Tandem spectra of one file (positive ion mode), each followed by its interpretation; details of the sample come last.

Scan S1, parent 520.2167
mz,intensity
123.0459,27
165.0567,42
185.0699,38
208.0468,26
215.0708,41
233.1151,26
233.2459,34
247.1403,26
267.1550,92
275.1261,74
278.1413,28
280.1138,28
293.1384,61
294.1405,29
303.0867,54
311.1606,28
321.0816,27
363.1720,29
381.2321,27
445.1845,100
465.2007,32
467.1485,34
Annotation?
Not annotated. RT 177 s.

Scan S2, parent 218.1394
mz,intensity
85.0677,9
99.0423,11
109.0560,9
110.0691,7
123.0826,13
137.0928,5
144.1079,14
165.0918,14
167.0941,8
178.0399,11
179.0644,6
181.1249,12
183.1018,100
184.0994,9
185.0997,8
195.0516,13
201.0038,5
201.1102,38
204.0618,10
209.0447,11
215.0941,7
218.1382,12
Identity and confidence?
Composition C10H20NO4+; not identified further. Confidence 0.93. RT 121 s.
Peaks:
  218.1382 C10H20NO4+ (precursor)
  201.1102 C10H17O4+
  183.1018 C10H15O3+
  165.0918 C10H13O2+
  99.0423 C5H7O2+

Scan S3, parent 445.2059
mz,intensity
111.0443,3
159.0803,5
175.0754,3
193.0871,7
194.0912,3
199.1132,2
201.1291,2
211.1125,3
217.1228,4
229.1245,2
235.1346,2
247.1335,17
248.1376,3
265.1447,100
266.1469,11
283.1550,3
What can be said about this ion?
C21H32O10, [M+H]+: CC(C=CC1(O)C2(C)COC1(C)CC(OC1OC(CO)C(O)C(O)C1O)C2)=CC(=O)O or an isomer (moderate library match). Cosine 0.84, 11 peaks. RT 153 s.
Peaks:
  265.1447 C15H21O4+
  247.1335 C15H19O3+
  235.1346 C14H19O3+
  229.1245 C15H17O2+
  217.1228 C14H17O2+
  211.1125 C15H15O+
  199.1132 C14H15O+
  193.0871 C11H13O3+
  111.0443 C6H7O2+

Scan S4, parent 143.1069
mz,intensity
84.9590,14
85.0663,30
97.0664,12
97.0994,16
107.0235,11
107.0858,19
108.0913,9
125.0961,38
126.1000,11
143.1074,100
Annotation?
Likely formula C8H14O2 ([M+H]+, ion C8H15O2+). Confidence 0.95. RT 84 s.
Peaks:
  143.1074 C8H15O2+ (precursor)
  125.0961 C8H13O+
  107.0858 C8H11+
  97.0994 C7H13+
  97.0664 C6H9O+
  85.0663 C5H9O+
Candidates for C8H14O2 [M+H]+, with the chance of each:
  gamma-Octanolactone, CCCCC1CCC(=O)O1 10%
  3,6-Octanedione, CCC(=O)CCC(=O)CC 4%
  6-methylheptane-2,5-dione, CC(=O)CCC(=O)C(C)C 4%
  3-methylheptane-2,6-dione, CC(=O)CCC(C)C(C)=O 3%
  2,5-Octanedione, CCCC(=O)CCC(C)=O 3%
  other 76%

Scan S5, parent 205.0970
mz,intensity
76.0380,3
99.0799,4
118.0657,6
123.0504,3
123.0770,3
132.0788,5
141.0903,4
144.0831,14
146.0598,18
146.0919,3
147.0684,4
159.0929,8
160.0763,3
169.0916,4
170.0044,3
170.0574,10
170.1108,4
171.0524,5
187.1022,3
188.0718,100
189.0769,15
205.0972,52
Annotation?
Level 3: C11H12N2O2 | [M+H]+ | Tryptophan or isomer | NC(Cc1c[nH]c2ccccc12)C(=O)O The isomer O=C(O)CNCc1c[nH]c2ccccc12 fits about as well. (Organoheterocyclic compounds > Indoles and derivatives). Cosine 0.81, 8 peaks. RT 69 s.
Peaks:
  205.0972 C11H13N2O2+ (precursor)
  188.0718 C11H10NO2+
  159.0929 C10H11N2+
  146.0598 C9H8NO+
  118.0657 C8H8N+

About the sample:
Organism: Homo sapiens
Acquired on: maXis
Material: skin swab, chest
Method: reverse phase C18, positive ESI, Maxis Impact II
Clinical group: healthy
Time: Week 10
Study: Lululemon clothes study
